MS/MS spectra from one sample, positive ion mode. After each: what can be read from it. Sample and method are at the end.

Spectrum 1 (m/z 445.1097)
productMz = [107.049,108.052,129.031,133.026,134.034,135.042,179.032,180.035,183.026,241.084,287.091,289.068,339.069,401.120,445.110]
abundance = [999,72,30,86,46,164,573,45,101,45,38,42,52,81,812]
assignment = ["C7H7O+","","","C6H6NaO2+","","C6H8NaO2+","C7H8NaO4+","","C6H8NaO5+","C13H14NaO3+","","C13H14NaO6+ (C7H8O4 lost)","C13H16NaO9+ (C7H6O lost)","C19H22NaO8+ (CO2 lost)","C20H22NaO10+ precursor"]
Annotation: C20H22NaO10+; most likely C20H22O10 as [M+Na]+. No structure assigned. Eluted at 2.6 min.

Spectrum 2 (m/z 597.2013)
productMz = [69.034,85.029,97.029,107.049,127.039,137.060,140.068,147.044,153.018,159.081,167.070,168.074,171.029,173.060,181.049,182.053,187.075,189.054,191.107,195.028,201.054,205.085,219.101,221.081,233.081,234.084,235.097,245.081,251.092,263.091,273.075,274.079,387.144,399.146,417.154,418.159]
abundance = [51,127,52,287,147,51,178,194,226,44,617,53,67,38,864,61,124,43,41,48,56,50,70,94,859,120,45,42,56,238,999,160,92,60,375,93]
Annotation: Not annotated. Eluted at 2.5 min.

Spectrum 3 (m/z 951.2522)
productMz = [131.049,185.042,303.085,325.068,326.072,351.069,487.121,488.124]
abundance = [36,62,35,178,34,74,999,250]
assignment = ["","C6H10NaO5+","","C16H14NaO6+","","","",""]
Annotation: C44H48NaO22+; most likely C22H24O11 as [2M+Na]+. No structure assigned. This ion alone may not settle the call. Eluted at 2.6 min.

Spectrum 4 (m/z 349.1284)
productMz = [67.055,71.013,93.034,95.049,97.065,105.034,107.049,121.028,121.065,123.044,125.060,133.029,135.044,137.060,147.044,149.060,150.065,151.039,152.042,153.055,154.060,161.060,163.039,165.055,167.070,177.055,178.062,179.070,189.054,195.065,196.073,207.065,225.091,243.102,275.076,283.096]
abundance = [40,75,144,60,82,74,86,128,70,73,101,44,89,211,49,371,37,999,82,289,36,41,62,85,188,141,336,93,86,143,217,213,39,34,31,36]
assignment = ["C5H7+","C3H3O2+","C6H5O+","C6H7O+","C6H9O+","C7H5O+","C7H7O+","C7H5O2+","C8H9O+","C7H7O2+","C7H9O2+","C8H5O2+","C8H7O2+","C8H9O2+","","C9H9O2+","","C8H7O3+ (C10H14O4 lost)","","C8H9O3+ (C10H12O4 lost)","","C10H9O2+ (C8H12O5 lost)","C9H7O3+ (C9H14O4 lost)","C9H9O3+ (C9H12O4 lost)","C9H11O3+ (C9H10O4 lost)","C10H9O3+ (C8H12O4 lost)","C10H10O3+•","C10H11O3+ (C8H10O4 lost)","C11H9O3+ (C7H12O4 lost)","C10H11O4+ (C8H10O3 lost)","C10H12O4+•","C11H11O4+ (C7H10O3 lost)","","","",""]
Annotation: C18H21O7+; most likely C18H20O7 as [M+H]+. No structure assigned. Eluted at 2.5 min.
Candidates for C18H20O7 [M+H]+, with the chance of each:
  COc1cc(C(=O)C(CO)Oc2c(OC)cccc2OC)ccc1O (in silico): 9%
  COc1cc(C(=O)C(CO)Oc2ccc(CO)cc2OC)ccc1O (in silico): 4%
  not listed: 87%

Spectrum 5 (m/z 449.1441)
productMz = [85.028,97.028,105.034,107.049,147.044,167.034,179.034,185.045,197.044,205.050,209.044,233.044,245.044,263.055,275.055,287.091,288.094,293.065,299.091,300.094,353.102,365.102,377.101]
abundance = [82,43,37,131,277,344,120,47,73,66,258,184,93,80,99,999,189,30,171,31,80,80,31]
assignment = ["C4H5O2+","C5H5O2+","","C7H7O+","","C8H7O4+","C9H7O4+","C8H9O5+","C9H9O5+","C11H9O4+","C10H9O5+","C12H9O5+","C13H9O5+","C13H11O6+ (C9H14O4 lost)","C14H11O6+ (C8H14O4 lost)","C16H15O5+ (C6H10O5 lost)","","","C17H15O5+ (C5H10O5 lost)","","C20H17O6+ (C2H8O4 lost)","C21H17O6+ (CH8O4 lost)",""]
Annotation: C22H25O10+; most likely C22H24O10 as [M+H]+. No structure assigned. Eluted at 2.5 min.

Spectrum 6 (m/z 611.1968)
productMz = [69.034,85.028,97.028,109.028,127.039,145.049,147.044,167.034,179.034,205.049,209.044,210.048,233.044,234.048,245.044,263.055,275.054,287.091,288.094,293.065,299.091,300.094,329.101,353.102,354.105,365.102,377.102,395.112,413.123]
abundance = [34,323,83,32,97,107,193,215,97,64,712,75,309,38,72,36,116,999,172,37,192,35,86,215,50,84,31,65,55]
assignment = ["","C4H5O2+","C5H5O2+","","C6H7O3+","C6H9O4+","","C8H7O4+","C9H7O4+","C11H9O4+","C10H9O5+","","C12H9O5+","","C13H9O5+","","C14H11O6+","C16H15O5+","","","C17H15O5+","","C18H17O6+","C20H17O6+","","","","","C22H21O8+ (C6H14O7 lost)"]
Annotation: C28H35O15+; most likely C28H34O15 as [M+H]+. No structure assigned. Eluted at 2.5 min.

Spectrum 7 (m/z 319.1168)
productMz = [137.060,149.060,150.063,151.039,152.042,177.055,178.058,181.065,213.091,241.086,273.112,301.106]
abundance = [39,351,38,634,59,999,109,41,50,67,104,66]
assignment = ["","C9H9O2+ (C8H10O4 lost)","","C8H7O3+ (C9H12O3 lost)","","C10H9O3+ (C7H10O3 lost)","","C13H9O+ (C4H10O5 lost)","C14H13O2+ (C3H6O4 lost)","C15H13O3+ (C2H6O3 lost)","C16H17O4+ (CH2O2 lost)","C17H17O5+ (H2O lost)"]
Annotation: C17H19O6+; most likely C17H18O6 as [M+H]+. No structure assigned. Eluted at 2.5 min.
Candidates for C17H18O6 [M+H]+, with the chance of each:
  COc1cc(C(=O)C(CO)c2ccc(O)c(OC)c2)ccc1O: 41%
  Erone, COc1cc(C(=O)C(CO)Oc2ccccc2OC)ccc1O: 18%
  COc1ccc(C(=O)C(O)Cc2ccc(O)c(OC)c2)c(O)c1: 7%
  COc1ccc(O)c(C(=O)C(CO)c2ccc(OC)c(O)c2)c1: 4%
  not listed: 30%

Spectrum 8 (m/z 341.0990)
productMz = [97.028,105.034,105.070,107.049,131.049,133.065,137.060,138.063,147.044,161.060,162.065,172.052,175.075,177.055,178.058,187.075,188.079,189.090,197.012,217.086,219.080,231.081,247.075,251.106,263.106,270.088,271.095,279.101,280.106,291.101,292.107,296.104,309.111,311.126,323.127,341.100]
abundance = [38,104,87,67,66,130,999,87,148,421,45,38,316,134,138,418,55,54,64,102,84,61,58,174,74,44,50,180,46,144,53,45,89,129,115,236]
assignment = ["","C7H5O+","C8H9+","C7H7O+","C9H7O+","C9H9O+","C8H9O2+","","","C10H9O2+ (C7H9NaO4 lost)","","","C11H11O2+ (C6H7NaO4 lost)","C10H9O3+ (C7H9NaO3 lost)","","C12H11O2+ (C5H7NaO4 lost)","","C12H13O2+ (C5H5NaO4 lost)","","C13H13O3+ (C4H5NaO3 lost)","C16H11O+ (CH7NaO5 lost)","","C17H11O2+ (H7NaO4 lost)","","","","","","","","","","","","","C17H18NaO6+ precursor"]
Annotation: C17H18NaO6+; most likely C17H18O6 as [M+Na]+. No structure assigned. This ion alone may not settle the call. Eluted at 2.5 min.

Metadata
Species: Mus musculus
Mass spectrometer: Q Exactive
Study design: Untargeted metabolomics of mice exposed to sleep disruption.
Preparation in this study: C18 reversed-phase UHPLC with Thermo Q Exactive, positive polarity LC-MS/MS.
Sample metadata: method: C18 reversed-phase UHPLC, positive mode, Q Exactive; strain: C57BL/6N; treatment: sleep disruption (group not specified)
Title: ONR MouseStudy
MassIVE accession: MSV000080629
